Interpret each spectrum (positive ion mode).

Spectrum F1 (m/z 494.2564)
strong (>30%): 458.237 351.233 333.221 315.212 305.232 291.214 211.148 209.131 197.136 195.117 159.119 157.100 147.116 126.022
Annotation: Ion formula C26H40NO6S+; adduct and structure open. Class: Steroids and steroid derivatives. (p = 0.97). RT = 3.0 min.
Annotated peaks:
  m/z 458.237 C26H36NO4S+ (2 H2O lost)
  m/z 333.221 C24H29O+
  m/z 315.212 C24H27+
  m/z 305.232 C16H33O5+
  m/z 291.214 C19H31S+
  m/z 211.148 C16H19+
  m/z 197.136 C12H21S+
  m/z 195.117 C15H15+
  m/z 157.100 C12H13+
  m/z 147.116 C11H15+
  m/z 126.022 C2H8NO3S+

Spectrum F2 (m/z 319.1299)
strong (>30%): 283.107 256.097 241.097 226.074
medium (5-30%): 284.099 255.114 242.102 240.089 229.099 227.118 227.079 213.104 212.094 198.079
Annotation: Ion C16H19N2O5+, likely [M+H]+ of C16H18N2O5; structure open. (p = 0.93). RT = 3.3 min.
Possible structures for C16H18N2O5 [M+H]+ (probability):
  C=CC1=C(C)C(O)(C=C2NC(=O)C(CCC(=O)O)=C2C)NC1=O, p=0.09
  C=CC1=C(C)C(=O)NC1(O)C=C1NC(=O)C(CCC(=O)O)=C1C, p=0.08
  C=CC1=C(C)C(=O)NC1=CC1(O)NC(=O)C(CCC(=O)O)=C1C, p=0.05
  other, p=0.78
Annotated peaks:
  m/z 283.107 C16H15N2O3+ (2 H2O lost)
  m/z 256.097 C15H14NO3+ (CH5NO2 lost)
  m/z 255.114 C15H15N2O2+ (CH2O2 + H2O lost)
  m/z 241.097 C14H13N2O2+ (C2H6O3 lost)
  m/z 240.089 C14H12N2O2+•
  m/z 227.118 C14H15N2O+ (C2H4O4 lost)
  m/z 226.074 C13H10N2O2+•

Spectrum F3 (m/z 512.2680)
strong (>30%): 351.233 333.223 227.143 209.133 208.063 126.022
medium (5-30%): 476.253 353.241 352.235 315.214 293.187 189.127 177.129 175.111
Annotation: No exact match. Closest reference: (((3a,7a,14a)-3,7,14-trihydroxy-24-oxocholan-24-yl)amino)ethanesulfonic acid, CC(CCC(=O)NCCS(=O)(=O)O)C1CCC2(O)C3C(O)CC4CC(O)CCC4(C)C3CCC12C ([M+H-H2O]+ 498.2884), shifted by +13.9793 (+O -H2). That gives C26H42NO7S+. The scaffold is a hypothesis. RT = 3.7 min.
Annotated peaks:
  m/z 351.233 C24H31O2+
  m/z 333.223 C21H33OS+
  m/z 227.143 C16H19O+
  m/z 209.133 C16H17+
  m/z 208.063 C7H14NO4S+
  m/z 189.127 C13H17O+
  m/z 175.111 C12H15O+
  m/z 126.022 C2H8NO3S+

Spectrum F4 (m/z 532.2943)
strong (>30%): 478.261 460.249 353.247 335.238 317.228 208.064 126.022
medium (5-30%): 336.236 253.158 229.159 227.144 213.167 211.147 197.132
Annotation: Ion C26H46NO8S+, likely [M+H]+ of C26H45NO8S; structure open. Class: Steroids and steroid derivatives. (p = 0.95). RT = 3.8 min.
Possible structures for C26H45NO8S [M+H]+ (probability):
  CC(CCC(=O)NCCS(=O)(=O)O)C1CCC2C3C(O)CC4C(O)C(O)CCC4(C)C3CC(O)C12C, p=0.05
  CC(CCC(=O)NCCS(=O)(=O)O)C1CCC2C3C(O)C(O)C4CC(O)CCC4(C)C3CC(O)C12C (in silico), p=0.04
  CC(CCC(=O)NCCS(=O)(=O)O)C1CCC2(O)C3C(O)CC4CC(O)CC(O)C4(C)C3CCC12C, p=0.04
  other, p=0.87
Annotated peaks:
  m/z 478.261 C26H40NO5S+ (3 H2O lost)
  m/z 460.249 C23H40O7S+•
  m/z 353.247 C24H33O2+
  m/z 336.236 C20H34NOS+
  m/z 335.238 C24H31O+
  m/z 229.159 C16H21O+
  m/z 213.167 C13H25S+
  m/z 208.064 C7H14NO4S+
  m/z 197.132 C15H17+
  m/z 126.022 C2H8NO3S+

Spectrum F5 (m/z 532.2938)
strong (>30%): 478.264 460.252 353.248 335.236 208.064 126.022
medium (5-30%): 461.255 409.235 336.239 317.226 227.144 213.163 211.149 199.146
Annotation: Ion C26H46NO8S+, likely [M+H]+ of C26H45NO8S; structure open. Class: Steroids and steroid derivatives. (p = 0.96). RT = 3.8 min.
Possible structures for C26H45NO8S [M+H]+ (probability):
  CC(CCC(=O)NCCS(=O)(=O)O)C1CCC2(O)C3C(O)CC4CC(O)CC(O)C4(C)C3CCC12C, p=0.04
  CC(CCC(=O)NCCS(=O)(=O)O)C1CCC2C3C(O)C(O)C4CC(O)CCC4(C)C3CC(O)C12C (in silico), p=0.03
  CC(CCC(=O)NCCS(=O)(=O)O)C1CCC2C3C(O)CC4CC(O)CC(O)C4(C)C3CC(O)C12C (in silico), p=0.03
  other, p=0.90
Annotated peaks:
  m/z 478.264 C26H40NO5S+ (3 H2O lost)
  m/z 460.252 C26H38NO4S+ (H8O4 lost)
  m/z 353.248 C24H33O2+
  m/z 335.236 C24H31O+
  m/z 317.226 C24H29+
  m/z 213.163 C16H21+
  m/z 211.149 C16H19+
  m/z 208.064 C7H14NO4S+
  m/z 126.022 C2H8NO3S+

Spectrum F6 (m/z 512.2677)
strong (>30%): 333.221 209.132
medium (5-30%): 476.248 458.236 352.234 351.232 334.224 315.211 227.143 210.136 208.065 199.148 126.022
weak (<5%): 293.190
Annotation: Ion formula C26H42NO7S+; adduct and structure open. Class: Steroids and steroid derivatives. (p = 0.99). RT = 3.8 min.
Annotated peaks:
  m/z 476.248 C26H38NO5S+ (2 H2O lost)
  m/z 458.236 C26H36NO4S+ (3 H2O lost)
  m/z 351.232 C24H31O2+
  m/z 333.221 C24H29O+
  m/z 315.211 C24H27+
  m/z 227.143 C16H19O+
  m/z 209.132 C16H17+
  m/z 208.065 C7H14NO4S+
  m/z 199.148 C15H19+
  m/z 126.022 C2H8NO3S+

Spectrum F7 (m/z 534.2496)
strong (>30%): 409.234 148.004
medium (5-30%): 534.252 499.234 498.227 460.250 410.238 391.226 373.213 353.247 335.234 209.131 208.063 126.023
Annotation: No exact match. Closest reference: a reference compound, CC(CCC(=O)NCCS(=O)(=O)O)C1CCC2C3C(O)CC4CC(=O)CCC4(C)C3CC(O)C12C ([M+Na]+ 536.2652), shifted by -2.0157 (-H2). That gives C26H41NO7S ([M+Na]+). Suggests two fewer hydrogens (one more ring or double bond). The scaffold is a hypothesis. RT = 3.9 min.
Annotated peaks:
  m/z 534.252 precursor
  m/z 460.250 C24H39NNaO4S+ (C2H2O3 lost)
  m/z 409.234 C24H34NaO4+
  m/z 391.226 C21H36NaO3S+
  m/z 353.247 C24H33O2+
  m/z 335.234 C22H32NaO+
  m/z 148.004 C2H7NNaO3S+

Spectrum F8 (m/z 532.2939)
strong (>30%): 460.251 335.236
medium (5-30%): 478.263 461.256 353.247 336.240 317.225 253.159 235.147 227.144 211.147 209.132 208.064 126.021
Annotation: Ion C26H46NO8S+, likely [M+H]+ of C26H45NO8S; structure open. Class: Steroids and steroid derivatives. (p = 0.99). RT = 3.9 min.
Possible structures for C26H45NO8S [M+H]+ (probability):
  CC(CCC(=O)NCCS(=O)(=O)O)C1CCC2(O)C3C(O)CC4CC(O)CC(O)C4(C)C3CCC12C, p=0.04
  CC(CCC(=O)NCCS(=O)(=O)O)C1CCC2C3C(O)C(O)C4CC(O)CCC4(C)C3CC(O)C12C (in silico), p=0.03
  CC(CCC(=O)NCCS(=O)(=O)O)C1CCC2C3C(O)CC4CC(O)CC(O)C4(C)C3CC(O)C12C (in silico), p=0.03
  other, p=0.90
Annotated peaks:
  m/z 478.263 C26H40NO5S+ (3 H2O lost)
  m/z 460.251 C26H38NO4S+ (H8O4 lost)
  m/z 353.247 C24H33O2+
  m/z 335.236 C24H31O+
  m/z 253.159 C18H21O+
  m/z 227.144 C16H19O+
  m/z 209.132 C16H17+
  m/z 208.064 C7H14NO4S+
  m/z 126.021 C2H8NO3S+

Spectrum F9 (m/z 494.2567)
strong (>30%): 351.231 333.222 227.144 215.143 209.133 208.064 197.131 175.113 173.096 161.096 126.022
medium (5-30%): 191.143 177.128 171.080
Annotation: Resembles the [M+H-2H2O]+ spectrum of taurohyocholic acid (CC(CCC(=O)NCCS(=O)(=O)O)C1CCC2C3C(O)C(O)C4CC(O)CCC4(C)C3CCC12C, m/z 480.2778); the precursor differs by +O -H2. That gives C26H40NO6S+. Treat the relationship as a lead only. RT = 4.1 min.
Annotated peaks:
  m/z 351.231 C24H31O2+
  m/z 333.222 C24H29O+
  m/z 215.143 C15H19O+
  m/z 209.133 C16H17+
  m/z 208.064 C7H14NO4S+
  m/z 177.128 C12H17O+
  m/z 173.096 C12H13O+
  m/z 171.080 C12H11O+
  m/z 161.096 C11H13O+
  m/z 126.022 C2H8NO3S+

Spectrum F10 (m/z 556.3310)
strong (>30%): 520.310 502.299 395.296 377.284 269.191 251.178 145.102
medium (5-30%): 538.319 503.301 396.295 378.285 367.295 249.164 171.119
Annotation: Ion formula C29H50NO7S+; adduct and structure open. Class: Steroids and steroid derivatives. (p = 0.99). RT = 4.5 min.
Possible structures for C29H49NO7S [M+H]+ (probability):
  CC(CCCC(C)C1CCC2C3C(O)CC4CC(=O)CCC4(C)C3CC(O)C12C)C(=O)NCCS(=O)(=O)O (in silico), p=0.10
  other, p=0.90
Annotated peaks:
  m/z 538.319 C29H48NO6S+ (H2O lost)
  m/z 520.310 C29H46NO5S+ (2 H2O lost)
  m/z 502.299 C29H44NO4S+ (3 H2O lost)
  m/z 396.295 C19H42NO7+
  m/z 395.296 C27H39O2+
  m/z 377.284 C27H37O+
  m/z 249.164 C19H21+
  m/z 145.102 C11H13+

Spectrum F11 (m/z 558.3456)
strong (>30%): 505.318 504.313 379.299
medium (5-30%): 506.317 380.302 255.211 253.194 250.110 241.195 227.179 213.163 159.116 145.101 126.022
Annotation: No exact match. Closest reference: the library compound, CC(CCC(O)C(C)C(=O)NCCS(=O)(=O)O)C1CCC2C3C(O)CC4CC(O)CCC4(C)C3CC(O)C12C ([M+H-H2O]+ 556.3303), shifted by +2.0157 (+H2). Ion formula C29H52NO7S+. The link is tentative. RT = 4.8 min.
Annotated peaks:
  m/z 504.313 C29H46NO4S+ (3 H2O lost)
  m/z 379.299 C27H39O+
  m/z 255.211 C19H27+
  m/z 253.194 C19H25+
  m/z 250.110 C10H20NO4S+
  m/z 241.195 C18H25+
  m/z 227.179 C17H23+
  m/z 213.163 C16H21+
  m/z 159.116 C12H15+
  m/z 145.101 C11H13+
  m/z 126.022 C2H8NO3S+

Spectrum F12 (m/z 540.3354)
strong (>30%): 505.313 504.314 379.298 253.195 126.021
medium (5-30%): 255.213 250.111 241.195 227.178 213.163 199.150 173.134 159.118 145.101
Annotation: Ion formula C29H50NO6S+; adduct and structure open. Class: Steroids and steroid derivatives. (p = 0.99). RT = 4.8 min.
Annotated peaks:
  m/z 504.314 C29H46NO4S+ (2 H2O lost)
  m/z 379.298 C27H39O+
  m/z 253.195 C19H25+
  m/z 250.111 C10H20NO4S+
  m/z 241.195 C18H25+
  m/z 227.178 C17H23+
  m/z 213.163 C16H21+
  m/z 145.101 C11H13+
  m/z 126.021 C2H8NO3S+

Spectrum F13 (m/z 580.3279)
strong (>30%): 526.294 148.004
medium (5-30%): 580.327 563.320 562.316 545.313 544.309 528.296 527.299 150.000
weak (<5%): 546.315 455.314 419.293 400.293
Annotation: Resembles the [M+Na]+ spectrum of (((3a,7a,14a)-3,7,14-trihydroxy-24-oxocholan-24-yl)amino)ethanesulfonic acid (CC(CCC(=O)NCCS(=O)(=O)O)C1CCC2(O)C3C(O)CC4CC(O)CCC4(C)C3CCC12C, m/z 538.2809); the precursor differs by +C3H6. So [M+Na]+ of C29H51NO7S. Treat the relationship as a lead only. RT = 4.8 min.
Annotated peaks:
  m/z 580.327 precursor
  m/z 562.316 C29H49NNaO6S+ (H2O lost)

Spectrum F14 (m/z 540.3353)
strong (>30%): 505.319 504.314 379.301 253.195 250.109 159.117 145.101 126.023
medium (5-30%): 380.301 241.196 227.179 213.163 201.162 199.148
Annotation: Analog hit: (((3a,7a,14a)-3,7,14-trihydroxy-24-oxocholan-24-yl)amino)ethanesulfonic acid | CC(CCC(=O)NCCS(=O)(=O)O)C1CCC2(O)C3C(O)CC4CC(O)CCC4(C)C3CCC12C | [M+H-H2O]+ | delta +42.0470 | +C3H6. That gives C29H50NO6S+. The link is tentative. RT = 4.8 min.
Annotated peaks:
  m/z 504.314 C29H46NO4S+ (2 H2O lost)
  m/z 379.301 C27H39O+
  m/z 253.195 C19H25+
  m/z 241.196 C18H25+
  m/z 227.179 C17H23+
  m/z 213.163 C16H21+
  m/z 199.148 C15H19+
  m/z 159.117 C12H15+
  m/z 145.101 C11H13+
  m/z 126.023 C2H8NO3S+

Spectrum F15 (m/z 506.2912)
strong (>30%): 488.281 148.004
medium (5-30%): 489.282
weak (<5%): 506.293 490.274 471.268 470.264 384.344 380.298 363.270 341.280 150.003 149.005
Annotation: Taurolithocholic acid, C26H45NO5S, [M+Na]+, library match (level 2). SMILES CC(CCC(=O)NCCS(=O)(=O)O)C1CCC2C3CCC4CC(O)CCC4(C)C3CCC12C The isomer CC(CCC(=O)NCCS(=O)(=O)O)C1CCC2C3CCC4CCCCC4(C)C3CC(O)C12C fits about as well. (Lipids and lipid-like molecules > Steroids and steroid derivatives). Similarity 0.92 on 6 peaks. RT = 5.2 min.
Annotated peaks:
  m/z 506.293 precursor
  m/z 488.281 C26H43NNaO4S+ (H2O lost)
  m/z 148.004 C2H7NNaO3S+

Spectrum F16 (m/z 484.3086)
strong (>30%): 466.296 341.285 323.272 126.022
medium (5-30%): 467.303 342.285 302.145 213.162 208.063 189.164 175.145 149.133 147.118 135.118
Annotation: Taurolithocholic acid, C26H45NO5S, [M+H]+, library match (level 2). SMILES CC(CCC(=O)NCCS(=O)(=O)O)C1CCC2C3CCC4CC(O)CCC4(C)C3CCC12C. Compound class: Lipids and lipid-like molecules / Steroids and steroid derivatives. RT = 5.2 min.
Annotated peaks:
  m/z 341.285 C24H37O+
  m/z 323.272 C24H35+
  m/z 208.063 C7H14NO4S+ from *C(C)CCC(=O)NCCS(=O)(=O)O
  m/z 189.164 C14H21+
  m/z 149.133 C11H17+
  m/z 147.118 C11H15+
  m/z 126.022 C2H8NO3S+

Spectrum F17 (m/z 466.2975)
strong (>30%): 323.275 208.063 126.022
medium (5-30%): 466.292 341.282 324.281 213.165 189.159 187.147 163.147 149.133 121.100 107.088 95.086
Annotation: [M+H-H2O]+ of C26H45NO5S: Taurolithocholic acid, CC(CCC(=O)NCCS(=O)(=O)O)C1CCC2C3CCC4CC(O)CCC4(C)C3CCC12C, or an isomer much like it. Class: Steroids and steroid derivatives. (p = 0.96). RT = 5.2 min.
Possible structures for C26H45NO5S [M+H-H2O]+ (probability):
  Taurolithocholic acid, CC(CCC(=O)NCCS(=O)(=O)O)C1CCC2C3CCC4CC(O)CCC4(C)C3CCC12C, p=0.40
  other, p=0.60
Annotated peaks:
  m/z 324.281 C24H36+•
  m/z 323.275 C24H35+
  m/z 213.165 C16H21+
  m/z 163.147 C12H19+
  m/z 149.133 C11H17+
  m/z 126.022 C2H8NO3S+
  m/z 95.086 C7H11+

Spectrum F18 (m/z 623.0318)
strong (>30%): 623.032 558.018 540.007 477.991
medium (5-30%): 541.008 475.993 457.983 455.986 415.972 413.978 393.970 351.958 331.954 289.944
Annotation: No confident match or formula. RT = 8.0 min

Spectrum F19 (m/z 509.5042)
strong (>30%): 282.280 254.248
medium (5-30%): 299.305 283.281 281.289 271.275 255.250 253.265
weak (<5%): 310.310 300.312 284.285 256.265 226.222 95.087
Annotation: Ion C32H65N2O2+, likely [M+H]+ of C32H64N2O2; structure open. Class: Fatty Acyls. (p = 0.95). RT = 9.2 min.
Possible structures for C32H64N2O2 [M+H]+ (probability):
  N-[2-(tetradecanoylamino)ethyl]hexadecanamide, CCCCCCCCCCCCCCCC(=O)NCCNC(=O)CCCCCCCCCCCCC, p=0.50
  other, p=0.50
Annotated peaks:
  m/z 299.305 C18H39N2O+
  m/z 282.280 C18H36NO+
  m/z 271.275 C16H35N2O+
  m/z 254.248 C16H32NO+

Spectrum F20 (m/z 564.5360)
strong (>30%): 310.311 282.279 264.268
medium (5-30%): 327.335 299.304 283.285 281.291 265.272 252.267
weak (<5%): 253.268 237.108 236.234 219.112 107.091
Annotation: ceramide; Cer 18:1;O2/18:1; C36H69NO3; [M+H]+. RT = 9.4 min.
Annotated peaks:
  m/z 310.311 C20H40NO+
  m/z 282.279 C18H36NO+
  m/z 264.268 C18H34N+

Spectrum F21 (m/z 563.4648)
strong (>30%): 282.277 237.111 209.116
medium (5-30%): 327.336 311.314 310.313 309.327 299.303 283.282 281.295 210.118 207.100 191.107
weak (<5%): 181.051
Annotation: No confident match or formula. RT = 9.6 min

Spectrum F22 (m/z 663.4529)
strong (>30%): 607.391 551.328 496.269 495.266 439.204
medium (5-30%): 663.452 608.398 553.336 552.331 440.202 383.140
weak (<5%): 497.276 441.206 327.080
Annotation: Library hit: Tris(2,4-di-tert-butylphenyl)phosphate; C42H63O4P; [M+H]+; CC(C)(C)c1cc(C(C)(C)C)ccc1OP(=O)(Oc1ccc(C(C)(C)C)cc1C(C)(C)C)Oc1ccc(C(C)(C)C)cc1C(C)(C)C. (Organic acids and derivatives > Organic phosphoric acids and derivatives). RT = 9.7 min.
Annotated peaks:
  m/z 663.452 precursor
  m/z 608.398 C38H57O4P+•
  m/z 607.391 C38H56O4P+ (C4H8 lost)
  m/z 551.328 C34H48O4P+
  m/z 495.266 C30H40O4P+
  m/z 439.204 C26H32O4P+
  m/z 383.140 C22H24O4P+

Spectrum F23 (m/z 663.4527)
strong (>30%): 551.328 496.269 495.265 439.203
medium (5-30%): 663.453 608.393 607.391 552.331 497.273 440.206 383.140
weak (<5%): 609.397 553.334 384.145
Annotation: Tris(2,4-di-tert-butylphenyl)phosphate, C42H63O4P, [M+H]+, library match (level 2). SMILES CC(C)(C)c1ccc(OP(=O)(Oc2ccc(C(C)(C)C)cc2C(C)(C)C)Oc2ccc(C(C)(C)C)cc2C(C)(C)C)c(C(C)(C)C)c1. Belongs to Organic phosphoric acids and derivatives. RT = 9.8 min.
Annotated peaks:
  m/z 663.453 precursor
  m/z 607.391 C38H56O4P+ (C4H8 lost)
  m/z 551.328 C34H48O4P+
  m/z 495.265 C30H40O4P+
  m/z 439.203 C26H32O4P+
  m/z 383.140 C22H24O4P+

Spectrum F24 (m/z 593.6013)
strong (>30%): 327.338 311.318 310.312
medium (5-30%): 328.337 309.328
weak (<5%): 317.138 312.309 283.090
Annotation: No annotation. RT = 11.8 min

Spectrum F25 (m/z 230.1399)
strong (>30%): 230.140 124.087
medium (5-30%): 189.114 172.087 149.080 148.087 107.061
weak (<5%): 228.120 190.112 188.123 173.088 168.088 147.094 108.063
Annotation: Ion formula C12H16N5+; adduct and structure open. Class: Diazines. (p = 1.00). RT = 12.3 min.
Annotated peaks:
  m/z 230.140 precursor
  m/z 189.114 C10H13N4+ (C2H3N lost)
  m/z 172.087 C10H10N3+ (C2H6N2 lost)
  m/z 148.087 C8H10N3+ (C4H6N2 lost)
  m/z 124.087 C6H10N3+
  m/z 107.061 C6H7N2+

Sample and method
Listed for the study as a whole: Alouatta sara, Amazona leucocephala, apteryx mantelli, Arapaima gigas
MS platform: maXis
Extract: methanol, 6x diluted
Method: Kinetex Polar C18, qTOF maXis, positive mode
Data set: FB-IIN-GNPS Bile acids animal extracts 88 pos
Tags: bile acids, animal extract
